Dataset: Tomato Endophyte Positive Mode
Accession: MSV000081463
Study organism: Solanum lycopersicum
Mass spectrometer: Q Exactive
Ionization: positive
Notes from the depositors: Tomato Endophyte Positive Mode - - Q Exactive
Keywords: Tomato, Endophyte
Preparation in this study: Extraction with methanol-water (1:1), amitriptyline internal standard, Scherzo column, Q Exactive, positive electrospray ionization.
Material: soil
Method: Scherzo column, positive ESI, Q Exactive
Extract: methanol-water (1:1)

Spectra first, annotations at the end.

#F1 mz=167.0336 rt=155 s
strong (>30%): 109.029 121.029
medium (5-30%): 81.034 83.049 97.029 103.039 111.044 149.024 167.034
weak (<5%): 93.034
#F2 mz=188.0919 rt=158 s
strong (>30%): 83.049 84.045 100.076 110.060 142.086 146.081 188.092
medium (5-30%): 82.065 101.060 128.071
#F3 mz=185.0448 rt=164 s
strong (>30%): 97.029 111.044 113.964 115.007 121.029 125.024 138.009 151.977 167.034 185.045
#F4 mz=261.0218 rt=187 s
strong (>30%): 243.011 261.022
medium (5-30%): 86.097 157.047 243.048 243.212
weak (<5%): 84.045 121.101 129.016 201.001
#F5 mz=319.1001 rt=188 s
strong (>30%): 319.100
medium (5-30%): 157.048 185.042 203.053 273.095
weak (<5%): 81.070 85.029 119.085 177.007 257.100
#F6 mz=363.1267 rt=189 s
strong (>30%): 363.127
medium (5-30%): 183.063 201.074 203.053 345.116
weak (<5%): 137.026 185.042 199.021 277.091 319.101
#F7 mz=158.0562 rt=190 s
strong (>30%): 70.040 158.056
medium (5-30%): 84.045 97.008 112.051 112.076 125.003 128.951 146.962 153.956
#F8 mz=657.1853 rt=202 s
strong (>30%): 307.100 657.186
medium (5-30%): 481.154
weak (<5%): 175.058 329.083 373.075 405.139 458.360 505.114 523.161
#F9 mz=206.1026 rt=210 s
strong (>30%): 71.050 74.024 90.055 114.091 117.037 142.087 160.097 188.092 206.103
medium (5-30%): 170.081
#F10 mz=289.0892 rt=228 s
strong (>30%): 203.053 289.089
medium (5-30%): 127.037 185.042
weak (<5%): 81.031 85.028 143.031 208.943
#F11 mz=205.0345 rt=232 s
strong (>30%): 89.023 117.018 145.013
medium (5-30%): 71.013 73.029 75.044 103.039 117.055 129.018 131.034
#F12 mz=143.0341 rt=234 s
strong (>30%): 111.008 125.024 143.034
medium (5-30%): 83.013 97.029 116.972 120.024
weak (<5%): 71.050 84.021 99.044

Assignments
F1 (167.0336): Ion formula C8H7O4+; adduct and structure open.
Annotated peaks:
81.034 = C5H5O+
83.049 = C5H7O+
93.034 = C6H5O+
97.029 = C5H5O2+
109.029 = C6H5O2+
111.044 = C6H7O2+
121.029 = C7H5O2+
149.024 = C8H5O3+
167.034 = precursor
F2 (188.0919): Ion formula C8H14NO4+; adduct and structure open.
Annotated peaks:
82.065 = C5H8N+
83.049 = C5H7O+
84.045 = C4H6NO+
100.076 = C5H10NO+
101.060 = C5H9O2+
110.060 = C6H8NO+
128.071 = C6H10NO2+
142.086 = C7H12NO2+
146.081 = C6H12NO3+
188.092 = precursor
F3 (185.0448): The ion is best explained as C8H9O5+.
Annotated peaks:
97.029 = C5H5O2+
111.044 = C6H7O2+
121.029 = C7H5O2+
125.024 = C6H5O3+
167.034 = C8H7O4+
185.045 = precursor
F4 (261.0218): C7H10NaO9+; most likely C7H10O9 as [M+Na]+. No structure assigned.
Annotated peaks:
129.016 = C3H6NaO4+
201.001 = C5H6NaO7+
243.011 = C7H8NaO8+
261.022 = precursor
F5 (319.1001): C11H20NaO9+; most likely C11H20O9 as [M+Na]+. No structure assigned.
Annotated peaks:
81.070 = C6H9+
85.029 = C4H5O2+
119.085 = C9H11+
157.048 = C5H10NaO4+
185.042 = C6H10NaO5+
203.053 = C6H12NaO6+
257.100 = C10H18NaO6+
273.095 = C10H18NaO7+
319.100 = precursor
F6 (363.1267): C13H24NaO10+; most likely C13H24O10 as [M+Na]+. No structure assigned.
Annotated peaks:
183.063 = C7H12NaO4+
185.042 = C6H10NaO5+
201.074 = C7H14NaO5+
203.053 = C6H12NaO6+
319.101 = C11H20NaO9+
345.116 = C13H22NaO9+
363.127 = precursor
F7 (158.0562): C5H8N3O3+; most likely C5H7N3O3 as [M+H]+. No structure assigned.
Annotated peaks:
84.045 = C4H6NO+
112.051 = C4H6N3O+
158.056 = precursor
Ranked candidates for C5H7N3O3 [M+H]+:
2-hydroxy-3-(1,2,4-triazol-1-yl)propanoic acid, O=C(O)C(O)Cn1cncn1 (0.21)
other (0.79)
F8 (657.1853): C23H38NaO20+; most likely C23H38O20 as [M+Na]+. No structure assigned.
Annotated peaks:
175.058 = C5H12NaO5+
307.100 = C10H20NaO9+
329.083 = C12H18NaO9+
373.075 = C13H18NaO11+
405.139 = C17H25O11+
481.154 = C17H30NaO14+
657.186 = precursor
F9 (206.1026): C8H16NO5+; most likely C8H15NO5 as [M+H]+. No structure assigned.
Annotated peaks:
71.050 = C4H7O+
74.024 = C2H4NO2+
90.055 = C3H8NO2+
114.091 = C6H12NO+
142.087 = C7H12NO2+
160.097 = C7H14NO3+
170.081 = C8H12NO3+
188.092 = C8H14NO4+
206.103 = precursor
Ranked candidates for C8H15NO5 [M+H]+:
3-[(2,3-dihydroxy-3-methylbutanoyl)amino]propanoic acid, CC(C)(O)C(O)C(=O)NCCC(=O)O (0.08)
2-[(2,3-dihydroxy-3-methylbutanoyl)amino]propanoic acid, CC(NC(=O)C(O)C(C)(C)O)C(=O)O (0.03)
other (0.89)
F10 (289.0892): C10H18NaO8+; most likely C10H18O8 as [M+Na]+. No structure assigned. Likely class: Organooxygen compounds.
Annotated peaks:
81.031 = C3H6NaO+
127.037 = C4H8NaO3+
185.042 = C6H10NaO5+
203.053 = C6H12NaO6+
289.089 = precursor
Ranked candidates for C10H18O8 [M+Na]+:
CC(C)(OC1OC(CO)C(O)C(O)C1O)C(=O)O (0.46)
CC(C)(O)C(=O)OC1OC(CO)C(O)C(O)C1O (in silico) (0.04)
other (0.50)
F11 (205.0345): Best ion formula, uncertain: C7H9O7+.
Annotated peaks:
71.013 = C3H3O2+
73.029 = C3H5O2+
75.044 = C3H7O2+
89.023 = C3H5O3+
103.039 = C4H7O3+
117.018 = C4H5O4+
117.055 = C5H9O3+
129.018 = C5H5O4+
131.034 = C5H7O4+
145.013 = C5H5O5+
F12 (143.0341): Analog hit: 3,4-Dihydroxymandelic acid | O=C(O)C(O)c1ccc(O)c(O)c1 | [M+H]+ | delta -42.0106 | -C2H2O. (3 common, 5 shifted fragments) So [M+H]+ of C6H6O4. The formula is firmer than the structure.
Annotated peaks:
83.013 = C4H3O2+
111.008 = C5H3O3+
125.024 = C6H5O3+
143.034 = precursor
